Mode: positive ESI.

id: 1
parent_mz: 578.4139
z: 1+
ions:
  104.1074: 80  # C5H14NO+
  116.9678: 9
  184.0730: 124  # C5H15NO4P+
  195.0451: 94
  560.4744: 172
  578.4152: 999  # C30H61NO7P+ (precursor)
LPC 22:1, C30H60NO7P, [M+H]+; lysophosphatidylcholine by its class-specific fragments. Double-bond position and branching are not determined. It comes off at 203 s.

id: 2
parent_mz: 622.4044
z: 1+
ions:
  86.0992: 53
  125.0024: 10
  184.0729: 300  # C5H15NO4P+
  622.4099: 999  # C31H61NO9P+ (precursor)
Likely formula C31H61NO9P ([M]+, ion C31H61NO9P+). Likely class: Glycerophospholipids. Confidence 0.96. It comes off at 174 s.

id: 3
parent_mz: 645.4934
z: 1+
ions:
  124.9976: 12
  184.0740: 534  # C5H15NO4P+
  626.9976: 83
  627.4675: 83
  645.4933: 999  # C35H70N2O6P+ (precursor)
[M+H]+ of SM 30:2;O2, C35H69N2O6P. Confidence 0.92. It comes off at 224 s.

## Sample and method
Source given for the study: Homo sapiens/Rattus norvegicus
This injection: method: QTOF positive mode
Title: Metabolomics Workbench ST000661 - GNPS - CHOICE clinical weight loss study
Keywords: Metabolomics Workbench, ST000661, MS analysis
